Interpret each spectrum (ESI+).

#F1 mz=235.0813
s (over 33%): 143.0340 [C6H7O4+]. m (8 to 33%): 101.0234 [C4H5O3+]	119.0340 [C4H7O4+]. w (up to 8%): 109.1012	115.0754	153.0183	175.0605.
What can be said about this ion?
C9H15O7+; most likely C9H14O7 as [M+H]+. No structure assigned. (p = 0.99). Retention time: 3.7 min.
Structure candidates for C9H14O7 [M+H]+, most likely first: Trimethyl citrate, COC(=O)CC(O)(CC(=O)OC)C(=O)OC, p=0.30; 3-ethoxycarbonyl-3-hydroxy-5-methoxy-5-oxopentanoic acid, CCOC(=O)C(O)(CC(=O)O)CC(=O)OC, p=0.05; not listed, p=0.65

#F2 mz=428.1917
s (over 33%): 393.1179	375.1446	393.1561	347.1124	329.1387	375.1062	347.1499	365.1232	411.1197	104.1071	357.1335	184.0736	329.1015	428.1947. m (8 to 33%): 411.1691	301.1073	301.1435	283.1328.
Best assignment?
Unassigned. Retention time: 3.9 min.

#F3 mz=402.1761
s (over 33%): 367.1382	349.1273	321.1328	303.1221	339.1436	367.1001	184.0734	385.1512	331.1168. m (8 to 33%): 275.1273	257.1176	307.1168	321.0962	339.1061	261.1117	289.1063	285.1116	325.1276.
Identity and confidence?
No confident match or formula. Retention time: 4.2 min.

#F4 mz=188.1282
s (over 33%): 83.0858 [C6H11+]. m (8 to 33%): 171.1018 [C9H15O3+]	125.0962 [C8H13O+]	107.0857 [C8H11+].
What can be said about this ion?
C9H18NO3+; most likely C9H14O3 as [M+NH4]+. No structure assigned. (p = 0.86). Retention time: 4.3 min.

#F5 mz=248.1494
s (over 33%): 83.0857 [C6H11+]	171.1017 [C9H15O3+]. m (8 to 33%): 125.0962 [C8H13O+]	107.0856 [C8H11+]. w (up to 8%): 153.0911 [C9H13O2+].
What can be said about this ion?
C11H22NO5+; most likely C11H18O5 as [M+NH4]+. No structure assigned. (p = 0.91). Retention time: 4.9 min.

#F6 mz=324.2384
s (over 33%): 115.0755 [C6H11O2+]. m (8 to 33%): 97.0649 [C6H9O+]	117.0912 [C6H13O2+]	307.1548	307.1183. w (up to 8%): 289.1443	289.1081	173.1176 [C9H17O3+]	261.1123	243.1381	175.1330	271.1336.
Best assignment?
C15H34NO6+; most likely C15H30O6 as [M+NH4]+. No structure assigned. (p = 0.98). Retention time: 5.4 min.

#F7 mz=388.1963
s (over 33%): 95.0493 [C6H7O+]	353.1590 [C18H25O7+]	335.1483 [C18H23O6+]. m (8 to 33%): 307.1536 [C17H23O5+]	83.0858 [C6H11+]	293.1378 [C16H21O5+]	113.0599 [C6H9O2+]	289.1428 [C17H21O4+]	153.0914 [C9H13O2+]	171.1015 [C9H15O3+]	317.1379 [C18H21O5+]	247.1330 [C15H19O3+]	107.0856 [C8H11+]	325.1642 [C17H25O6+]	275.1279 [C16H19O4+]	371.1717	111.0443 [C6H7O2+]	125.0960 [C8H13O+].
Which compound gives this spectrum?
C18H30NO8+; most likely C18H26O8 as [M+NH4]+. No structure assigned. (p = 0.95). Retention time: 5.7 min.

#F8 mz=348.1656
s (over 33%): 253.1072 [C13H17O5+]	193.0860	97.0649 [C6H9O+]	139.0755 [C8H11O2+]	211.0965 [C11H15O4+]	137.0963 [C9H13O+]	151.0757 [C9H11O2+]	167.0706 [C9H11O3+]. m (8 to 33%): 165.0913 [C10H13O2+]	111.0442 [C6H7O2+]	169.0865 [C9H13O3+]	123.0804 [C8H11O+]	331.1555	225.1109	109.0649 [C7H9O+]	95.0856 [C7H11+]	330.1715	83.0493 [C5H7O+].
What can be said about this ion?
C15H26NO8+; most likely C15H22O8 as [M+NH4]+. No structure assigned. (p = 0.97). Retention time: 5.7 min.

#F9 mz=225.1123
s (over 33%): 207.1017 [C12H15O3+]	165.0912 [C10H13O2+]	123.0805 [C8H11O+]	225.1129 [precursor]	207.1376	179.1067 [C11H15O2+]	85.0285 [C4H5O2+]	129.0184 [C5H5O4+]	95.0856 [C7H11+]. m (8 to 33%): 123.1170 [C9H15+]	151.0755 [C9H11O2+]	189.0913 [C12H13O2+]	147.0804 [C10H11O+]	125.0600 [C7H9O2+]	161.0964 [C11H13O+]	137.0963 [C9H13O+]	119.0856 [C9H11+]	107.0856 [C8H11+].
Identity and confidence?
Composition C12H17O4+; not identified further. (p = 1.00). Retention time: 5.8 min.

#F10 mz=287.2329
s (over 33%): 287.2332 [precursor]	116.0707 [C5H10NO2+]	172.1697 [C10H22NO+]. m (8 to 33%): 84.0446 [C4H6NO+]	213.1963 [C12H25N2O+]	157.1227 [C9H17O2+]	113.0961 [C7H13O+]	177.0912	205.0860	237.1121	99.0806 [C6H11O+]. w (up to 8%): 209.1174	130.1594 [C8H20N+]	191.1068	149.0965 [C10H13O+]	139.1117 [C9H15O+]	159.0805	184.1700 [C11H22NO+].
What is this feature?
C15H31N2O3+; most likely C15H30N2O3 as [M+H]+. No structure assigned. (p = 0.92). Retention time: 6.2 min.

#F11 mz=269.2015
s (over 33%): 226.1467 [C15H18N2+•]. m (8 to 33%): 269.2013 [precursor]	211.1231 [C14H15N2+].
Identity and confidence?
C18H25N2+; most likely C18H24N2 as [M+H]+. No structure assigned. (p = 0.97). Retention time: 6.3 min.
Structure candidates for C18H24N2 [M+H]+, most likely first: N-propan-2-yl-4-[4-(propan-2-ylamino)phenyl]aniline, CC(C)Nc1ccc(-c2ccc(NC(C)C)cc2)cc1, p=0.47; 1-N-phenyl-4-N,4-N-di(propan-2-yl)benzene-1,4-diamine, CC(C)N(c1ccc(Nc2ccccc2)cc1)C(C)C, p=0.07; 4-N-phenyl-1-N,4-N-di(propan-2-yl)benzene-1,4-diamine, CC(C)Nc1ccc(N(c2ccccc2)C(C)C)cc1, p=0.03; not listed, p=0.43

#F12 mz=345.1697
s (over 33%): 345.1699 [precursor]. m (8 to 33%): 147.0441 [C9H7O2+]	327.1597 [C20H23O4+]	165.0547 [C9H9O3+]	299.1648 [C19H23O3+]	161.0961 [C11H13O+]	145.1012 [C11H13+]	107.0857 [C8H11+]	81.0701 [C6H9+]	281.1539 [C19H21O2+]	157.1017 [C12H13+]	123.0443 [C7H7O2+]	95.0856 [C7H11+]	121.0649 [C8H9O+]	131.0857 [C10H11+]	93.0701 [C7H9+]	173.0967 [C12H13O+]	91.0546 [C7H7+].
What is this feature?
Composition C20H25O5+; not identified further. (p = 1.00). Retention time: 6.8 min.

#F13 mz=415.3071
s (over 33%): 163.0868 [C9H11N2O+]	415.3069 [precursor]. m (8 to 33%): 135.0554 [C7H7N2O+]. w (up to 8%): 397.2958 [C24H37N4O+]	124.0396.
What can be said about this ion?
C24H39N4O2+; most likely C24H38N4O2 as [M+H]+. No structure assigned. (p = 0.86). Retention time: 6.9 min.

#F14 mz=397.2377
s (over 33%): 397.2385 [precursor]. m (8 to 33%): 171.1169 [C13H15+]	151.0752 [C9H11O2+]	199.1117 [C14H15O+]	119.0855 [C9H11+]	165.0909 [C10H13O2+]	159.0804 [C11H11O+]. w (up to 8%): 131.0856 [C10H11+]	145.1012 [C11H13+]	105.0700 [C8H9+]	135.0803 [C9H11O+]	147.0804 [C10H11O+]	161.0967 [C11H13O+]	123.0805 [C8H11O+]	189.1270 [C13H17O+]	107.0857 [C8H11+]	217.1224 [C14H17O2+]	213.1269 [C15H17O+].
Best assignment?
Composition C25H33O4+; not identified further. (p = 1.00). Retention time: 7.1 min.

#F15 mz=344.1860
s (over 33%): 135.0806 [C9H11O+]	116.0708 [C5H10NO2+]. m (8 to 33%): 153.0548 [C8H9O3+]. w (up to 8%): 326.1758 [C20H24NO3+]	277.1436 [C16H21O4+]	107.0493 [C7H7O+]	291.1589 [C17H23O4+]	235.0967 [C13H15O4+]	344.1870 [precursor]	302.1754	210.1126.
Annotation?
Composition C20H26NO4+; not identified further. Likely class: Benzene and substituted derivatives. (p = 1.00). Retention time: 7.1 min.

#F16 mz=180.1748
s (over 33%): 180.1748 [precursor]. m (8 to 33%): 93.0701 [C7H9+]	81.0700 [C6H9+]. w (up to 8%): 95.0854 [C7H11+]	107.0854 [C8H11+]	163.1484 [C12H19+]	112.0505	163.1120	120.0806	79.0544 [C6H7+]	96.0806 [C6H10N+]	121.1011 [C9H13+]	135.1171 [C10H15+]	84.0809 [C5H10N+]	134.1045	85.0396	110.0964 [C7H12N+]	109.1019 [C8H13+].
What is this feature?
Composition C12H22N+; not identified further. (p = 1.00). Retention time: 7.2 min.

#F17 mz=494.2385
s (over 33%): 209.1173 [C12H17O3+]	135.0806 [C9H11O+]. m (8 to 33%): 173.0962 [C12H13O+]	309.1337 [C16H21O6+]	175.0607 [C7H11O5+]	459.1956. w (up to 8%): 123.0804 [C8H11O+]	133.0648 [C9H9O+]	161.0960 [C11H13O+]	413.1955 [C24H29O6+]	441.1917 [C25H29O7+]	477.2125 [C25H33O9+]	431.2063 [C24H31O7+]	184.0733	105.0700 [C8H9+]	119.0857 [C9H11+]	191.1063 [C12H15O2+]	95.0493 [C6H7O+].
What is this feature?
C25H36NO9+; most likely C25H32O9 as [M+NH4]+. No structure assigned. (p = 0.98). Retention time: 7.2 min.

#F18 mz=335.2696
s (over 33%): 335.2697 [precursor]	317.2590 [C20H33N2O+]. m (8 to 33%): 317.1754. w (up to 8%): 119.0857 [C9H11+]	131.0855 [C10H11+]	93.0701 [C7H9+]	289.2644 [C19H33N2+]	105.0701 [C8H9+]	243.1388	107.0857 [C8H11+]	143.0856 [C11H11+]	157.1013 [C12H13+]	109.0650 [C7H9O+]	171.1170 [C13H15+]	271.1690	145.1014 [C11H13+]	299.1642	303.1581.
Best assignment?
Composition C20H35N2O2+; not identified further. (p = 0.97). Retention time: 7.4 min.

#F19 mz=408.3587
s (over 33%): 156.1385 [C9H18NO+]	408.3582 [precursor]. m (8 to 33%): 145.1013 [C11H13+]	95.0492 [C6H7O+]	105.0701 [C8H9+]	119.0857 [C9H11+]	93.0700 [C7H9+]. w (up to 8%): 373.1634	157.1016 [C12H13+]	373.2065	171.1169 [C13H15+]	81.0701 [C6H9+]	107.0857 [C8H11+]	143.0858 [C11H11+]	345.1707	159.1173 [C12H15+]	165.0912 [C10H13O2+]	123.0806 [C8H11O+].
What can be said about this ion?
C24H46N3O2+ fits the precursor and fragments; [M+H]+ of C24H45N3O2. Structure not assigned. Retention time: 7.7 min.

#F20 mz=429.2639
s (over 33%): 205.1224 [C13H17O2+]	163.1117 [C11H15O+]	181.1223 [C11H17O2+]	225.1486 [C13H21O3+]	145.1012 [C11H13+]. m (8 to 33%): 125.0597 [C7H9O2+]	151.0756 [C9H11O2+]	133.0648 [C9H9O+]	95.0492 [C6H7O+]	93.0701 [C7H9+]	123.0804 [C8H11O+]	105.0698 [C8H9+]	109.0648 [C7H9O+]	173.0965 [C12H13O+]	121.1013 [C9H13+]	91.0544 [C7H7+]	189.1273 [C13H17O+]	95.0857 [C7H11+].
Identity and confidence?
Ion formula probably C26H37O5+. (p = 0.65). Retention time: 8.0 min.

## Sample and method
Source given for the study: Ocean Environmental Samples
MS platform: Q Exactive
Study design: Environmental ocean samples collected (EcoHAB, MBARI) were profiled by untargeted LC-MS on a Q Exactive. Domoic acid and related toxin standards, blanks and QC runs were included. No experimental comparison is designed.
Sample metadata: method: Q Exactive
Project: 220420 EcoHABMBARI0421 EnvMetabOrbi
Accession: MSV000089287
